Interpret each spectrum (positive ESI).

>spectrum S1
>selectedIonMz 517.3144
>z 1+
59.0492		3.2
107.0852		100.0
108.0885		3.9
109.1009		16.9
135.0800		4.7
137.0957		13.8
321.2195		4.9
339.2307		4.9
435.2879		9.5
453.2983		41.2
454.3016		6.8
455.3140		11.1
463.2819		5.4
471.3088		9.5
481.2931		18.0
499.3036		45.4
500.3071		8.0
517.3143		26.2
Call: Ion formula C30H45O7+; adduct and structure open. tR 291 s.
Fragment ions: m/z 107.0852 C8H11+ | m/z 109.1009 C8H13+ | m/z 135.0800 C9H11O+ | m/z 137.0957 C9H13O+ | m/z 321.2195 C23H29O+ | m/z 339.2307 C23H31O2+ | m/z 435.2879 C29H39O3+ loss of CH6O4 | m/z 453.2983 C29H41O4+ loss of CH2O2 + H2O | m/z 455.3140 C29H43O4+ loss of CH2O3 | m/z 463.2819 C30H39O4+ loss of 3 H2O | m/z 471.3088 C29H43O5+ loss of CH2O2 | m/z 481.2931 C30H41O5+ loss of 2 H2O | m/z 499.3036 C30H43O6+ loss of H2O | m/z 517.3143 precursor

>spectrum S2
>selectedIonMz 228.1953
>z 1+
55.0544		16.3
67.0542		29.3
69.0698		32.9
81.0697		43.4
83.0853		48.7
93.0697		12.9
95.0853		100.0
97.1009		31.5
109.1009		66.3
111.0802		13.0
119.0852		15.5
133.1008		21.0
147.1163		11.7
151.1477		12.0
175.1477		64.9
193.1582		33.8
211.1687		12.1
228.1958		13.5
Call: Ion formula C13H26NO2+; adduct and structure open. tR 295 s.
Fragment ions: m/z 55.0544 C4H7+ | m/z 67.0542 C5H7+ | m/z 69.0698 C5H9+ | m/z 81.0697 C6H9+ | m/z 83.0853 C6H11+ | m/z 93.0697 C7H9+ | m/z 95.0853 C7H11+ | m/z 97.1009 C7H13+ | m/z 109.1009 C8H13+ | m/z 111.0802 C7H11O+ | m/z 119.0852 C9H11+ | m/z 133.1008 C10H13+ loss of C3H13NO2 | m/z 147.1163 C11H15+ loss of C2H11NO2 | m/z 151.1477 C11H19+ loss of C2H7NO2 | m/z 175.1477 C13H19+ loss of 2 H2O + NH3 | m/z 193.1582 C13H21O+ loss of H2O + NH3 | m/z 211.1687 C13H23O2+ loss of NH3 | m/z 228.1958 precursor

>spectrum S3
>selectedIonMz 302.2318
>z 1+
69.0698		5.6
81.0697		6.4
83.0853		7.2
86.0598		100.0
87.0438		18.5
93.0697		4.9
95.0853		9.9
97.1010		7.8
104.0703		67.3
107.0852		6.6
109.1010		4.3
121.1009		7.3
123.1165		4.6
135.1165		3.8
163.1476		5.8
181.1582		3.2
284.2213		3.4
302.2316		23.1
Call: Ion C16H32NO4+, likely [M+H]+ of C16H31NO4; structure open. tR 294 s.
Fragment ions: m/z 69.0698 C5H9+ | m/z 81.0697 C6H9+ | m/z 83.0853 C6H11+ | m/z 86.0598 C4H8NO+ | m/z 87.0438 C4H7O2+ | m/z 93.0697 C7H9+ | m/z 95.0853 C7H11+ | m/z 97.1010 C7H13+ | m/z 104.0703 C4H10NO2+ | m/z 107.0852 C8H11+ | m/z 109.1010 C8H13+ | m/z 163.1476 C12H19+ | m/z 302.2316 precursor

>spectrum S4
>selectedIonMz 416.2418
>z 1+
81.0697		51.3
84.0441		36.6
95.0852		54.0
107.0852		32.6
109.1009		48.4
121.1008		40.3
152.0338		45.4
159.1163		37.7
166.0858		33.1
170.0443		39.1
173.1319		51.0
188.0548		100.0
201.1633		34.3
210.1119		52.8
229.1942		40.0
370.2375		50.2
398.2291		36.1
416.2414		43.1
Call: Ion C24H34NO5+, likely [M+H]+ of C24H33NO5; structure open. tR 294 s.
Fragment ions: m/z 81.0697 C6H9+ | m/z 84.0441 C4H6NO+ | m/z 95.0852 C7H11+ | m/z 107.0852 C8H11+ | m/z 109.1009 C8H13+ | m/z 152.0338 C7H6NO3+ | m/z 159.1163 C12H15+ | m/z 166.0858 C9H12NO2+ | m/z 170.0443 C7H8NO4+ | m/z 173.1319 C13H17+ | m/z 188.0548 C7H10NO5+ | m/z 201.1633 C15H21+ | m/z 210.1119 C11H16NO3+ | m/z 229.1942 C17H25+ | m/z 370.2375 C23H32NO3+ loss of CH2O2 | m/z 416.2414 precursor

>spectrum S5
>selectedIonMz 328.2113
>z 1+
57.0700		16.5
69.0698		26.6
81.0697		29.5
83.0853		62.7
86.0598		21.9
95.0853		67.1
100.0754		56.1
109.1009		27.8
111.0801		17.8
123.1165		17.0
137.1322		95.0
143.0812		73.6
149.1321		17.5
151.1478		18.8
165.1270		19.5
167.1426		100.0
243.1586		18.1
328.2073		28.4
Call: Ion formula C17H30NO5+; adduct and structure open. tR 298 s.
Fragment ions: m/z 57.0700 C4H9+ | m/z 69.0698 C5H9+ | m/z 81.0697 C6H9+ | m/z 83.0853 C6H11+ | m/z 86.0598 C4H8NO+ | m/z 95.0853 C7H11+ | m/z 100.0754 C5H10NO+ | m/z 109.1009 C8H13+ | m/z 111.0801 C7H11O+ | m/z 137.1322 C10H17+ | m/z 149.1321 C11H17+ | m/z 151.1478 C11H19+ | m/z 165.1270 C11H17O+ | m/z 167.1426 C11H19O+ | m/z 243.1586 C13H23O4+ loss of C4H7NO | m/z 328.2073 precursor

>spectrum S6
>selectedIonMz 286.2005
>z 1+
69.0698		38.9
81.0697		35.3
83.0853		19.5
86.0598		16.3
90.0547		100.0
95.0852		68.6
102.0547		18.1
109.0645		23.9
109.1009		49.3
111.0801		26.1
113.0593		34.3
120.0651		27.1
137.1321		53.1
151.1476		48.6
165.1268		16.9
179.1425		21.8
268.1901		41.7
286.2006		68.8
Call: Ion formula C15H28NO4+; adduct and structure open. tR 293 s.
Fragment ions: m/z 69.0698 C5H9+ | m/z 81.0697 C6H9+ | m/z 83.0853 C6H11+ | m/z 86.0598 C4H8NO+ | m/z 90.0547 C3H8NO2+ | m/z 95.0852 C7H11+ | m/z 102.0547 C4H8NO2+ | m/z 109.0645 C7H9O+ | m/z 109.1009 C8H13+ | m/z 111.0801 C7H11O+ | m/z 113.0593 C6H9O2+ | m/z 120.0651 C4H10NO3+ | m/z 137.1321 C10H17+ | m/z 151.1476 C11H19+ | m/z 165.1268 C11H17O+ | m/z 179.1425 C12H19O+ | m/z 268.1901 C15H26NO3+ loss of H2O | m/z 286.2006 precursor

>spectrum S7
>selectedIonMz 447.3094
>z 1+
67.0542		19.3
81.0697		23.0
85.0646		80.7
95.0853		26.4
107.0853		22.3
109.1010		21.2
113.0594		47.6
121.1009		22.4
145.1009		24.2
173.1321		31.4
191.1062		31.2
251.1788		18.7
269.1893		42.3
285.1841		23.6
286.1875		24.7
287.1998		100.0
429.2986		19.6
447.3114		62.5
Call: Ion C27H43O5+, likely [M+H]+ of C27H42O5; structure open. tR 297 s.
Fragment ions: m/z 67.0542 C5H7+ | m/z 81.0697 C6H9+ | m/z 85.0646 C5H9O+ | m/z 95.0853 C7H11+ | m/z 107.0853 C8H11+ | m/z 109.1010 C8H13+ | m/z 113.0594 C6H9O2+ | m/z 145.1009 C11H13+ | m/z 173.1321 C13H17+ | m/z 191.1062 C12H15O2+ | m/z 269.1893 C19H25O+ | m/z 285.1841 C19H25O2+ | m/z 287.1998 C19H27O2+ | m/z 429.2986 C27H41O4+ loss of H2O | m/z 447.3114 precursor

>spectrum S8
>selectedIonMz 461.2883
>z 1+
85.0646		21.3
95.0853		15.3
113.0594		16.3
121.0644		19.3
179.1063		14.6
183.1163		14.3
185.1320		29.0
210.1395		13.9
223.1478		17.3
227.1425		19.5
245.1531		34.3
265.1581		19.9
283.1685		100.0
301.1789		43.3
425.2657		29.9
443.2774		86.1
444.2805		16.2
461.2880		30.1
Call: Ion formula C27H41O6+; adduct and structure open. tR 296 s.
Fragment ions: m/z 85.0646 C5H9O+ | m/z 95.0853 C7H11+ | m/z 113.0594 C6H9O2+ | m/z 121.0644 C8H9O+ | m/z 179.1063 C11H15O2+ | m/z 183.1163 C14H15+ | m/z 185.1320 C14H17+ | m/z 210.1395 C16H18+• | m/z 223.1478 C17H19+ | m/z 227.1425 C16H19O+ | m/z 245.1531 C16H21O2+ | m/z 283.1685 C19H23O2+ | m/z 301.1789 C19H25O3+ | m/z 443.2774 C27H39O5+ loss of H2O | m/z 461.2880 precursor

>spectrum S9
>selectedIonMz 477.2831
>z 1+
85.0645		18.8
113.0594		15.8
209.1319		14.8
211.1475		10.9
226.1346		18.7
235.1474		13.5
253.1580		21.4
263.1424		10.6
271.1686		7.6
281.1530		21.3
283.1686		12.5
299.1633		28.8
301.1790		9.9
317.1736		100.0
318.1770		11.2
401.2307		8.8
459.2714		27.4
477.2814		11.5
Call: Ion formula C27H41O7+; adduct and structure open. tR 294 s.
Fragment ions: m/z 85.0645 C5H9O+ | m/z 113.0594 C6H9O2+ | m/z 209.1319 C16H17+ | m/z 211.1475 C16H19+ | m/z 226.1346 C16H18O+• | m/z 235.1474 C18H19+ | m/z 253.1580 C18H21O+ | m/z 271.1686 C18H23O2+ | m/z 283.1686 C19H23O2+ | m/z 299.1633 C19H23O3+ | m/z 301.1790 C19H25O3+ | m/z 317.1736 C19H25O4+ | m/z 401.2307 C24H33O5+ loss of C3H8O2 | m/z 459.2714 C27H39O6+ loss of H2O | m/z 477.2814 precursor

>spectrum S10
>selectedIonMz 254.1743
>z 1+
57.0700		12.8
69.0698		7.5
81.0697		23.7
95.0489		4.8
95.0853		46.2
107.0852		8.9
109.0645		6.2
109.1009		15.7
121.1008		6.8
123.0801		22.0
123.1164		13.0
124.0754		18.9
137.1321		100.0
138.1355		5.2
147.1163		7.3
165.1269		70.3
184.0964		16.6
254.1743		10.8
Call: Ion formula C14H24NO3+; adduct and structure open. tR 293 s.
Fragment ions: m/z 57.0700 C4H9+ | m/z 69.0698 C5H9+ | m/z 81.0697 C6H9+ | m/z 95.0489 C6H7O+ | m/z 95.0853 C7H11+ | m/z 107.0852 C8H11+ | m/z 109.0645 C7H9O+ | m/z 109.1009 C8H13+ | m/z 123.0801 C8H11O+ | m/z 124.0754 C7H10NO+ | m/z 137.1321 C10H17+ | m/z 147.1163 C11H15+ | m/z 165.1269 C11H17O+ loss of C3H7NO2 | m/z 184.0964 C9H14NO3+ loss of C5H10 | m/z 254.1743 precursor

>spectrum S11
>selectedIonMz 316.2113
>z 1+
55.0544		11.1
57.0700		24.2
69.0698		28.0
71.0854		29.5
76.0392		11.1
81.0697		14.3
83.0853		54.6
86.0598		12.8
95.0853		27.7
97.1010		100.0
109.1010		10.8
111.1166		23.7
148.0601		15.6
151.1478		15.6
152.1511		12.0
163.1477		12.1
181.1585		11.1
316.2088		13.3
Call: Ion C16H30NO5+, likely [M+H]+ of C16H29NO5; structure open. tR 299 s.
Fragment ions: m/z 55.0544 C4H7+ | m/z 57.0700 C4H9+ | m/z 69.0698 C5H9+ | m/z 71.0854 C5H11+ | m/z 76.0392 C2H6NO2+ | m/z 81.0697 C6H9+ | m/z 83.0853 C6H11+ | m/z 86.0598 C4H8NO+ | m/z 95.0853 C7H11+ | m/z 97.1010 C7H13+ | m/z 109.1010 C8H13+ | m/z 111.1166 C8H15+ | m/z 148.0601 C5H10NO4+ | m/z 151.1478 C11H19+ | m/z 163.1477 C12H19+ | m/z 181.1585 C12H21O+ | m/z 316.2088 precursor

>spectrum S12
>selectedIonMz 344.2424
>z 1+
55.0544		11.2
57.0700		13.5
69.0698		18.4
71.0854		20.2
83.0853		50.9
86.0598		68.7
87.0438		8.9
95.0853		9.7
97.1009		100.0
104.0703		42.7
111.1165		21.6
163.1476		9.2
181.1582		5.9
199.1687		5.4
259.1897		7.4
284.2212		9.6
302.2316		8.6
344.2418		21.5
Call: Ion formula C18H34NO5+; adduct and structure open. tR 300 s.
Fragment ions: m/z 55.0544 C4H7+ | m/z 57.0700 C4H9+ | m/z 69.0698 C5H9+ | m/z 71.0854 C5H11+ | m/z 83.0853 C6H11+ | m/z 86.0598 C4H8NO+ | m/z 87.0438 C4H7O2+ | m/z 95.0853 C7H11+ | m/z 97.1009 C7H13+ | m/z 104.0703 C4H10NO2+ | m/z 111.1165 C8H15+ | m/z 163.1476 C12H19+ | m/z 181.1582 C12H21O+ | m/z 199.1687 C12H23O2+ | m/z 259.1897 C14H27O4+ loss of C4H7NO | m/z 284.2212 C16H30NO3+ loss of C2H4O2 | m/z 302.2316 C16H32NO4+ loss of C2H2O | m/z 344.2418 precursor

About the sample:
Species: Alternaria
Acquired on: Q Exactive
Extract: ethyl acetate
Material: fungal culture extract
Time: 3 weeks
Method: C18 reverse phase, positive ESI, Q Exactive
Data set: Chemical and Genetic Fungal Diversity
